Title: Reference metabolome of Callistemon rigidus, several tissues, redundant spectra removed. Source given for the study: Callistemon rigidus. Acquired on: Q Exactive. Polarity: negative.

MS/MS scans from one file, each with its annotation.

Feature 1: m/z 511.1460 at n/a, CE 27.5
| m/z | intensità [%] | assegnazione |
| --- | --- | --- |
| 197.046 | 100 | C9H9O5- |
| 169.051 | 44 | C8H9O4- |
| 139.004 | 31 |  |
| 153.056 | 29 | C8H9O3- |
| 139.040 | 28 | C7H7O3- |
| 154.027 | 19 | C7H6O4-• |
| 125.025 | 13 | C6H5O3- |
| 169.015 | 13 | C7H5O5- |
| 182.022 | 11 | C8H6O5-• |
| 511.147 | 8 | C23H27O13- (precursor) |
| 341.088 | 8 | C15H17O9- |
| 111.009 | 7 | C5H3O3- |
| 123.009 | 5 |  |
| 127.004 | 5 | C5H3O4- |
Annotation: C23H27O13-; most likely C23H28O13 as [M-H]-. No structure assigned. Likely class: Tannins.

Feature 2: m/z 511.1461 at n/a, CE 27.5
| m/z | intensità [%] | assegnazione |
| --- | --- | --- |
| 169.051 | 100 | C8H9O4- |
| 139.040 | 95 | C7H7O3- |
| 169.014 | 44 | C7H5O5- |
| 125.025 | 38 | C6H5O3- |
| 341.088 | 30 | C15H17O9- |
| 511.143 | 20 | C23H27O13- (precursor) |
| 197.046 | 19 | C9H9O5- |
| 313.056 | 18 | C13H13O9- |
| 121.030 | 11 | C7H5O2- |
| 107.014 | 9 |  |
| 211.025 | 9 | C9H7O6- |
| 359.098 | 9 | C15H19O10- |
| 123.009 | 8 |  |
| 109.030 | 7 | C6H5O2- |
Annotation: Ion formula C23H27O13-; adduct and structure open. Likely class: Tannins.

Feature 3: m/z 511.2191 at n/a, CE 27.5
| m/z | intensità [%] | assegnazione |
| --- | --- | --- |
| 511.218 | 100 | C25H35O11- (precursor) |
| 108.022 | 95 | C6H4O2-• |
| 152.012 | 60 | C7H4O4-• |
| 109.030 | 29 | C6H5O2- |
| 87.045 | 16 | C4H7O2- |
| 153.020 | 16 | C7H5O4- |
| 123.009 | 6 |  |
| 124.017 | 6 |  |
| 139.041 | 4 | C7H7O3- |
| 213.150 | 4 | C12H21O3- |
Annotation: C25H35O11-; most likely C25H36O11 as [M-H]-. No structure assigned.

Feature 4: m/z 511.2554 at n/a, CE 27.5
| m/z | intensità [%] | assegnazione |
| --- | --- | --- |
| 349.202 | 100 | C20H29O5- |
| 511.255 | 72 | C26H39O10- (precursor) |
| 169.014 | 37 | C7H5O5- |
| 125.025 | 29 | C6H5O3- |
| 59.014 | 26 | C2H3O2- |
| 89.024 | 21 | C3H5O3- |
| 71.014 | 19 | C3H3O2- |
| 331.192 | 16 | C20H27O4- |
| 101.025 | 11 | C4H5O3- |
| 119.035 | 10 | C4H7O4- |
| 167.035 | 10 | C8H7O4- |
| 113.025 | 9 | C5H5O3- |
| 179.056 | 9 | C6H11O6- |
| 350.206 | 8 |  |
Annotation: C26H39O10-; most likely C26H40O10 as [M-H]-. No structure assigned.

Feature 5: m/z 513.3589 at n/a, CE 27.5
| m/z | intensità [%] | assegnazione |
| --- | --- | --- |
| 513.360 | 100 | C32H49O5- (precursor) |
| 95.050 | 11 | C6H7O- |
| 113.061 | 11 | C6H9O2- |
| 469.370 | 9 | C31H49O3- loss of CO2 |
| 98.037 | 9 |  |
| 451.358 | 2 | C31H47O2- loss of CH2O3 |
| 81.035 | 2 | C5H5O- |
| 69.032 | 2 |  |
| 125.061 | 2 | C7H9O2- |
| 431.318 | 2 | C27H43O4- loss of C5H6O |
| 97.030 | 2 | C5H5O2- |
| 181.087 | 1 | C10H13O3- |
| 470.372 | 1 |  |
| 495.343 | 1 |  |
Annotation: Ion formula C32H49O5-; adduct and structure open.

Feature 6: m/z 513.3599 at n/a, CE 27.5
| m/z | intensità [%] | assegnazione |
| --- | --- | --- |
| 513.359 | 100 | C32H49O5- (precursor) |
| 453.337 | 6 | C30H45O3- loss of C2H4O2 |
| 59.014 | 3 | C2H3O2- |
| 277.218 | 2 | C18H29O2- |
| 454.342 | 1 |  |
| 469.333 | 1 | C30H45O4- loss of C2H4O |
Annotation: Ion formula C32H49O5-; adduct and structure open. Likely class: Prenol lipids.

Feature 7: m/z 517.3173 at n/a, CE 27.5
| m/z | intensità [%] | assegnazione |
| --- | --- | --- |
| 517.317 | 100 | C30H45O7- (precursor) |
| 59.014 | 8 | C2H3O2- |
| 393.317 | 6 | C28H41O- |
| 377.285 | 6 | C27H37O- |
| 455.318 | 5 | C29H43O4- loss of CH2O3 |
| 473.330 | 4 |  |
| 411.326 | 4 | C28H43O2- |
| 429.337 | 2 | C28H45O3- loss of C2O4 |
| 437.307 | 1 | C29H41O3- loss of CH4O4 |
| 425.308 | 1 | C28H41O3- loss of C2H4O4 |
| 439.282 | 1 |  |
| 140.117 | 1 |  |
| 394.320 | 1 |  |
| 499.304 | 1 |  |
Annotation: Ion formula C30H45O7-; adduct and structure open.

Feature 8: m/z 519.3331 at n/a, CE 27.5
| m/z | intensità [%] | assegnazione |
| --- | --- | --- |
| 519.334 | 100 | C30H47O7- (precursor) |
| 59.014 | 36 | C2H3O2- |
| 267.160 | 34 | C15H23O4- |
| 193.160 | 16 | C13H21O- |
| 473.329 | 10 | C29H45O5- loss of CH2O2 |
| 501.324 | 7 | C30H45O6- loss of H2O |
| 205.159 | 7 | C14H21O- |
| 191.144 | 6 | C13H19O- |
| 71.014 | 5 | C3H3O2- |
| 221.155 | 5 | C14H21O2- |
| 457.333 | 3 | C29H45O4- loss of CH2O3 |
| 223.171 | 2 | C14H23O2- |
| 249.149 | 2 | C15H21O3- |
| 268.164 | 2 |  |
Annotation: Formula only (level 4): ion C30H47O7-; adduct uncertain.

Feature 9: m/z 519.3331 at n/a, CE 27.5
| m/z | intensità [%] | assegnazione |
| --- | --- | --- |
| 519.334 | 100 | C30H47O7- (precursor) |
| 383.296 | 34 | C26H39O2- |
| 367.263 | 14 | C25H35O2- |
| 427.284 | 14 |  |
| 471.312 | 13 | C29H43O5- loss of CH4O2 |
| 73.029 | 9 | C3H5O2- |
| 365.248 | 8 |  |
| 457.336 | 7 |  |
| 475.343 | 7 | C29H47O5- loss of CO2 |
| 485.329 | 7 |  |
| 363.232 | 6 |  |
| 59.014 | 5 | C2H3O2- |
| 501.288 | 5 |  |
| 384.301 | 4 |  |
Annotation: Ion formula C30H47O7-; adduct and structure open.

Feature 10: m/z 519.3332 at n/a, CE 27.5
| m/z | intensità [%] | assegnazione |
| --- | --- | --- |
| 519.333 | 100 | C30H47O7- (precursor) |
| 475.344 | 5 | C29H47O5- loss of CO2 |
| 457.333 | 4 | C29H45O4- loss of CH2O3 |
| 69.039 | 4 |  |
| 57.034 | 3 | C3H5O- |
| 243.066 | 3 | C14H11O4- |
| 399.293 | 2 |  |
| 417.303 | 2 | C26H41O4- |
| 501.323 | 2 | C30H45O6- loss of H2O |
| 60.993 | 1 | CHO3- |
| 83.050 | 1 | C5H7O- |
| 461.291 | 1 | C27H41O6- loss of C3H6O |
| 59.014 | 1 | C2H3O2- |
| 473.324 | 1 |  |
Annotation: Ion formula C30H47O7-; adduct and structure open.

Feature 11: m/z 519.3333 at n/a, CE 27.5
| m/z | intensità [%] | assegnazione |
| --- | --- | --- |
| 519.333 | 100 | C30H47O7- (precursor) |
| 475.343 | 39 | C29H47O5- loss of CO2 |
| 417.302 | 6 | C26H41O4- |
| 57.035 | 6 | C3H5O- |
| 59.014 | 4 | C2H3O2- |
| 459.224 | 4 |  |
| 125.025 | 3 | C6H5O3- |
| 169.014 | 3 | C7H5O5- |
| 476.347 | 3 |  |
| 71.014 | 3 | C3H3O2- |
| 101.025 | 2 | C4H5O3- |
| 167.108 | 2 | C10H15O2- |
| 357.098 | 2 |  |
| 168.111 | 2 |  |
Annotation: Ion formula C30H47O7-; adduct and structure open.

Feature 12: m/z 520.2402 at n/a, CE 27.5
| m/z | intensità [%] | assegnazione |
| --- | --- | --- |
| 477.234 | 100 | C22H37O11- loss of HNCO |
| 59.014 | 79 | C2H3O2- |
| 71.014 | 75 | C3H3O2- |
| 101.024 | 54 | C4H5O3- |
| 341.139 | 46 | C20H21O5- |
| 113.025 | 36 | C5H5O3- |
| 85.030 | 33 | C4H5O2- |
| 161.046 | 32 | C6H9O5- |
| 359.113 | 28 |  |
| 89.025 | 25 | C3H5O3- |
| 135.046 | 23 | C8H7O2- |
| 315.182 | 20 | C16H27O6- |
| 179.035 | 19 | C9H7O4- |
| 73.030 | 19 | C3H5O2- |
Annotation: Ion formula C23H38NO12-; adduct and structure open.

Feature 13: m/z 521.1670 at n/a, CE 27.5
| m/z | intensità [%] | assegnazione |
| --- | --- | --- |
| 108.022 | 100 | C6H4O2-• |
| 152.012 | 85 | C7H4O4-• |
| 109.030 | 70 | C6H5O2- |
| 477.177 | 66 | C24H29O10- loss of CO2 |
| 521.165 | 66 | C25H29O12- (precursor) |
| 153.020 | 39 | C7H5O4- |
| 71.014 | 10 | C3H3O2- |
| 85.030 | 8 | C4H5O2- |
| 69.099 | 7 |  |
| 61.988 | 7 |  |
| 59.014 | 6 | C2H3O2- |
| 478.182 | 6 |  |
| 95.014 | 6 | C5H3O2- |
| 315.073 | 6 | C13H15O9- |
Annotation: C25H29O12-; most likely C25H30O12 as [M-H]-. No structure assigned.

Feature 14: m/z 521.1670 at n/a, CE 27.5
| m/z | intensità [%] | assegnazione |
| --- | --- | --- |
| 59.014 | 100 | C2H3O2- |
| 359.113 | 95 | C19H19O7- |
| 123.045 | 81 | C7H7O2- |
| 108.022 | 69 | C6H4O2-• |
| 191.071 | 67 | C11H11O3- |
| 271.046 | 55 | C11H11O8- |
| 235.061 | 54 | C12H11O5- |
| 153.056 | 35 | C8H9O3- |
| 211.025 | 33 | C9H7O6- |
| 227.129 | 27 | C12H19O4- |
| 71.014 | 26 | C3H3O2- |
| 367.104 | 24 | C17H19O9- |
| 135.045 | 23 | C8H7O2- |
| 299.056 | 22 | C16H11O6- |
Annotation: C25H29O12-; most likely C25H30O12 as [M-H]-. No structure assigned.

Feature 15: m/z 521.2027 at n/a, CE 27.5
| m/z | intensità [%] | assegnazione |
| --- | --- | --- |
| 59.014 | 100 | C2H3O2- |
| 71.014 | 54 | C3H3O2- |
| 341.139 | 54 | C20H21O5- |
| 89.025 | 47 | C3H5O3- |
| 151.040 | 37 | C8H7O3- |
| 503.193 | 32 | C26H31O10- loss of H2O |
| 101.024 | 31 | C4H5O3- |
| 136.017 | 27 | C7H4O3-• |
| 491.193 | 23 | C25H31O10- loss of CH2O |
| 113.025 | 23 | C5H5O3- |
| 189.056 | 20 | C11H9O3- |
| 119.035 | 19 | C4H7O4- |
| 109.029 | 15 | C6H5O2- |
| 179.035 | 15 | C9H7O4- |
Annotation: C26H33O11-; most likely C26H34O11 as [M-H]-. No structure assigned.

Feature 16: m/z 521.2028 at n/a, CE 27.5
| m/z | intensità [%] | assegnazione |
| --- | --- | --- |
| 164.048 | 100 | C9H8O3-• |
| 179.072 | 92 | C10H11O3- |
| 165.056 | 29 | C9H9O3- |
| 341.140 | 17 | C20H21O5- |
| 163.040 | 16 | C9H7O3- |
| 148.053 | 11 | C9H8O2-• |
| 59.014 | 10 | C2H3O2- |
| 150.032 | 10 |  |
| 71.014 | 6 | C3H3O2- |
| 89.024 | 6 | C3H5O3- |
| 135.045 | 6 | C8H7O2- |
| 178.064 | 6 |  |
| 101.025 | 5 | C4H5O3- |
Annotation: C26H33O11-; most likely C26H34O11 as [M-H]-. No structure assigned.

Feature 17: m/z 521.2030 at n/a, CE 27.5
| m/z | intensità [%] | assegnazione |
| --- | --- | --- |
| 268.110 | 100 | C17H16O3-• |
| 283.134 | 65 | C18H19O3- |
| 359.150 | 36 | C20H23O6- |
| 253.087 | 31 | C16H13O3- |
| 209.082 | 20 | C11H13O4- |
| 315.160 | 17 | C19H23O4- |
| 59.014 | 15 | C2H3O2- |
| 267.103 | 14 | C17H15O3- |
| 300.136 | 10 | C18H20O4-• |
| 95.014 | 10 | C5H3O2- |
| 154.027 | 10 |  |
| 227.107 | 9 | C15H15O2- |
| 108.022 | 8 |  |
| 299.129 | 8 | C18H19O4- |
Annotation: C26H33O11-; most likely C26H34O11 as [M-H]-. No structure assigned.

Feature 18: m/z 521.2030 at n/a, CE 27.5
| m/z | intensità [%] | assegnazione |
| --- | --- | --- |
| 271.046 | 100 | C11H11O8- |
| 211.025 | 49 | C9H7O6- |
| 169.014 | 32 | C7H5O5- |
| 125.025 | 19 | C6H5O3- |
| 331.067 | 16 | C13H15O10- |
| 521.203 | 14 | C26H33O11- (precursor) |
| 168.007 | 11 | C7H4O5-• |
| 123.009 | 4 |  |
Annotation: C26H33O11-; most likely C26H34O11 as [M-H]-. No structure assigned. Likely class: Fatty Acyls.
Chance of each structure for C26H34O11 [M-H]-: CC1=CC(=O)CC(C)(C)C1C=CC(C)OC1OC(COC(=O)c2cc(O)c(O)c(O)c2)C(O)C(O)C1O: 23%; something else: 77%

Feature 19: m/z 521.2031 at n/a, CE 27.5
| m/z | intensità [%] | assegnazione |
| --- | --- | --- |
| 164.048 | 100 | C9H8O3-• |
| 179.071 | 83 | C10H11O3- |
| 359.150 | 57 | C20H23O6- |
| 163.040 | 32 | C9H7O3- |
| 178.064 | 13 | C10H10O3-• |
| 135.045 | 9 | C8H7O2- |
| 149.025 | 6 | C8H5O3- |
Annotation: C26H33O11-; most likely C26H34O11 as [M-H]-. No structure assigned.

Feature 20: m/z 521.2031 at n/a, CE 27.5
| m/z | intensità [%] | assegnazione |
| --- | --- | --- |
| 195.066 | 100 | C10H11O4- |
| 503.193 | 98 | C26H31O10- loss of H2O |
| 223.061 | 94 | C11H11O5- |
| 225.077 | 70 | C11H13O5- |
| 521.203 | 63 | C26H33O11- (precursor) |
| 297.135 | 56 | C15H21O6- |
| 111.045 | 38 | C6H7O2- |
| 209.082 | 35 | C11H13O4- |
| 239.056 | 25 | C11H11O6- |
| 179.072 | 25 | C10H11O3- |
| 155.072 | 22 | C8H11O3- |
| 197.046 | 21 | C9H9O5- |
| 251.056 | 20 | C12H11O6- |
| 177.056 | 18 | C10H9O3- |
Annotation: C26H33O11-; most likely C26H34O11 as [M-H]-. No structure assigned.

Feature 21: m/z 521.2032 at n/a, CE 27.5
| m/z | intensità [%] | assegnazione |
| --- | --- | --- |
| 521.203 | 100 | C26H33O11- (precursor) |
| 169.014 | 30 | C7H5O5- |
| 271.046 | 24 | C11H11O8- |
| 211.025 | 21 | C9H7O6- |
| 125.025 | 19 | C6H5O3- |
| 123.009 | 11 |  |
| 151.004 | 6 |  |
| 168.007 | 5 | C7H4O5-• |
| 107.014 | 4 |  |
| 139.004 | 4 |  |
| 59.014 | 4 | C2H3O2- |
| 140.012 | 3 | C6H4O4-• |
| 69.047 | 3 |  |
| 71.014 | 2 | C3H3O2- |
Annotation: C26H33O11-; most likely C26H34O11 as [M-H]-. No structure assigned. Likely class: Fatty Acyls.
Chance of each structure for C26H34O11 [M-H]-: CC1=CC(=O)CC(C)(C)C1C=CC(C)OC1OC(COC(=O)c2cc(O)c(O)c(O)c2)C(O)C(O)C1O: 23%; something else: 77%

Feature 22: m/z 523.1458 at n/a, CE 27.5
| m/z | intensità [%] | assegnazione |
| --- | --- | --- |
| 523.144 | 100 | C24H27O13- (precursor) |
| 209.082 | 82 | C11H13O4- |
| 169.014 | 74 | C7H5O5- |
| 125.025 | 71 | C6H5O3- |
| 313.056 | 59 | C13H13O9- |
| 61.988 | 34 |  |
| 165.092 | 29 | C10H13O2- |
| 125.060 | 13 | C7H9O2- |
| 71.014 | 9 | C3H3O2- |
| 123.009 | 9 |  |
| 151.003 | 9 |  |
| 439.087 | 9 |  |
| 107.014 | 8 |  |
| 59.014 | 8 | C2H3O2- |
Annotation: Ion formula C24H27O13-; adduct and structure open. Likely class: Organooxygen compounds.

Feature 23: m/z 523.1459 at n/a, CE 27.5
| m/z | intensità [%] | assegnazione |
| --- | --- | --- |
| 523.146 | 100 | C24H27O13- (precursor) |
| 209.082 | 99 | C11H13O4- |
| 169.014 | 58 | C7H5O5- |
| 125.025 | 44 | C6H5O3- |
| 313.056 | 38 | C13H13O9- |
| 165.092 | 26 | C10H13O2- |
| 139.040 | 25 | C7H7O3- |
| 123.009 | 9 |  |
| 168.006 | 7 |  |
| 111.045 | 7 | C6H7O2- |
| 59.014 | 7 | C2H3O2- |
| 71.014 | 6 | C3H3O2- |
| 97.030 | 5 | C5H5O2- |
| 95.050 | 5 | C6H7O- |
Annotation: Ion formula C24H27O13-; adduct and structure open. Likely class: Organooxygen compounds.

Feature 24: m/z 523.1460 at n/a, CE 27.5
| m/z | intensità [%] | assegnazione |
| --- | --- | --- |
| 209.082 | 100 | C11H13O4- |
| 169.014 | 50 | C7H5O5- |
| 125.025 | 42 | C6H5O3- |
| 313.057 | 40 | C13H13O9- |
| 523.146 | 37 | C24H27O13- (precursor) |
| 165.092 | 17 | C10H13O2- |
| 139.040 | 13 | C7H7O3- |
| 107.014 | 7 |  |
| 164.048 | 6 |  |
| 123.009 | 6 |  |
| 111.045 | 4 | C6H7O2- |
| 179.071 | 4 | C10H11O3- |
Annotation: Ion formula C24H27O13-; adduct and structure open. Likely class: Organooxygen compounds.

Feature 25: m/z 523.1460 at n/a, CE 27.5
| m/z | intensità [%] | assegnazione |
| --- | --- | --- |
| 209.082 | 100 | C11H13O4- |
| 523.146 | 65 | C24H27O13- (precursor) |
| 169.014 | 50 | C7H5O5- |
| 125.025 | 46 | C6H5O3- |
| 313.057 | 35 | C13H13O9- |
| 165.092 | 21 | C10H13O2- |
| 195.066 | 19 | C10H11O4- |
| 193.087 | 11 | C11H13O3- |
| 139.040 | 10 | C7H7O3- |
| 123.009 | 6 |  |
| 107.014 | 6 |  |
| 71.014 | 6 | C3H3O2- |
| 59.014 | 5 | C2H3O2- |
| 111.045 | 5 | C6H7O2- |
Annotation: Ion formula C24H27O13-; adduct and structure open. Likely class: Organooxygen compounds.

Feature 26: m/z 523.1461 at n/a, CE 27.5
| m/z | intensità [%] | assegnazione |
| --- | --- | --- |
| 523.146 | 100 | C24H27O13- (precursor) |
| 209.082 | 80 | C11H13O4- |
| 169.014 | 77 | C7H5O5- |
| 313.057 | 67 | C13H13O9- |
| 125.025 | 64 | C6H5O3- |
| 139.040 | 23 | C7H7O3- |
| 165.092 | 21 | C10H13O2- |
| 123.009 | 12 |  |
| 371.135 | 11 | C17H23O9- |
| 107.014 | 9 |  |
| 168.007 | 9 | C7H4O5-• |
| 151.004 | 8 |  |
| 139.004 | 7 |  |
| 71.014 | 6 | C3H3O2- |
Annotation: Ion formula C24H27O13-; adduct and structure open. Likely class: Organooxygen compounds.

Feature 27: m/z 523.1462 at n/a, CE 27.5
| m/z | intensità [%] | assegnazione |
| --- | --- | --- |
| 209.082 | 100 | C11H13O4- |
| 523.144 | 65 | C24H27O13- (precursor) |
| 169.014 | 52 | C7H5O5- |
| 125.025 | 45 | C6H5O3- |
| 313.057 | 38 | C13H13O9- |
| 165.092 | 26 | C10H13O2- |
| 107.014 | 7 |  |
| 123.009 | 6 |  |
| 81.035 | 5 | C5H5O- |
| 108.022 | 5 |  |
| 125.061 | 5 | C7H9O2- |
| 139.040 | 5 | C7H7O3- |
| 151.004 | 5 |  |
| 210.085 | 4 |  |
Annotation: Ion formula C24H27O13-; adduct and structure open. Likely class: Organooxygen compounds.

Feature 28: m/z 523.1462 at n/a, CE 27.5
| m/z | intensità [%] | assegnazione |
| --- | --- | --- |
| 523.146 | 100 | C24H27O13- (precursor) |
| 209.082 | 71 | C11H13O4- |
| 169.014 | 37 | C7H5O5- |
| 125.025 | 28 | C6H5O3- |
| 165.092 | 28 | C10H13O2- |
| 313.057 | 21 | C13H13O9- |
| 139.040 | 15 | C7H7O3- |
| 211.025 | 7 | C9H7O6- |
| 271.047 | 5 | C11H11O8- |
| 233.082 | 5 | C13H13O4- |
| 107.014 | 5 |  |
| 69.061 | 4 |  |
| 95.050 | 4 | C6H7O- |
| 111.045 | 3 | C6H7O2- |
Annotation: Ion formula C24H27O13-; adduct and structure open. Likely class: Organooxygen compounds.

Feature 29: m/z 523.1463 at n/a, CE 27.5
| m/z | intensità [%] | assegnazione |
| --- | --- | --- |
| 523.147 | 100 | C24H27O13- (precursor) |
| 125.025 | 81 | C6H5O3- |
| 329.124 | 75 | C15H21O8- |
| 169.014 | 73 | C7H5O5- |
| 209.082 | 64 | C11H13O4- |
| 313.057 | 50 | C13H13O9- |
| 439.089 | 44 | C19H19O12- loss of C5H8O |
| 167.072 | 40 | C9H11O3- |
| 165.092 | 35 | C10H13O2- |
| 59.014 | 12 | C2H3O2- |
| 71.014 | 12 | C3H3O2- |
| 107.014 | 8 |  |
| 125.061 | 8 | C7H9O2- |
| 123.009 | 7 |  |
Annotation: Ion formula C24H27O13-; adduct and structure open. Likely class: Organooxygen compounds.

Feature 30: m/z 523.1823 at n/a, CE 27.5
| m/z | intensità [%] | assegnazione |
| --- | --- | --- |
| 137.025 | 100 | C7H5O3- |
| 179.035 | 81 | C9H7O4- |
| 239.056 | 80 | C11H11O6- |
| 93.035 | 54 | C6H5O- |
| 209.082 | 41 | C11H13O4- |
| 209.046 | 32 | C10H9O5- |
| 169.015 | 27 | C7H5O5- |
| 125.025 | 26 | C6H5O3- |
| 299.078 | 23 | C13H15O8- |
| 136.017 | 20 | C7H4O3-• |
| 59.014 | 16 | C2H3O2- |
| 313.056 | 16 | C13H13O9- |
| 137.061 | 13 | C8H9O2- |
| 71.014 | 12 | C3H3O2- |
Annotation: C25H31O12-; most likely C25H32O12 as [M-H]-. No structure assigned.

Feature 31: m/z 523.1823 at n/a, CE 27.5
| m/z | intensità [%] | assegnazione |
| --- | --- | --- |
| 361.129 | 100 | C19H21O7- |
| 181.051 | 90 | C9H9O4- |
| 137.061 | 42 | C8H9O2- |
| 135.045 | 29 | C8H7O2- |
| 59.014 | 27 | C2H3O2- |
| 164.048 | 18 | C9H8O3-• |
| 343.119 | 18 | C19H19O6- |
| 169.014 | 17 | C7H5O5- |
| 523.186 | 16 | C25H31O12- (precursor) |
| 61.988 | 15 |  |
| 109.030 | 15 | C6H5O2- |
| 125.025 | 15 | C6H5O3- |
| 72.993 | 14 | C2HO3- |
| 121.030 | 11 | C7H5O2- |
Annotation: Ion formula C25H31O12-; adduct and structure open.

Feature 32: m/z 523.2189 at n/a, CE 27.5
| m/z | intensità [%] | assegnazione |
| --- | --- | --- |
| 523.220 | 100 | C26H35O11- (precursor) |
| 59.014 | 25 | C2H3O2- |
| 71.014 | 17 | C3H3O2- |
| 101.025 | 12 | C4H5O3- |
| 493.208 | 10 | C25H33O10- loss of CH2O |
| 199.098 | 10 | C10H15O4- |
| 155.108 | 10 | C9H15O2- |
| 505.208 | 9 | C26H33O10- loss of H2O |
| 361.165 | 9 | C20H25O6- |
| 69.011 | 7 |  |
| 180.079 | 7 | C10H12O3-• |
| 113.025 | 7 | C5H5O3- |
| 331.152 | 7 |  |
| 85.029 | 6 | C4H5O2- |
Annotation: C26H35O11-; most likely C26H36O11 as [M-H]-. No structure assigned.

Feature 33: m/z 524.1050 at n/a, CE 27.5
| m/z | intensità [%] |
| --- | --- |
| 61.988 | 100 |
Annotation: Formula only (level 4): ion C22H22NO14-; adduct uncertain.
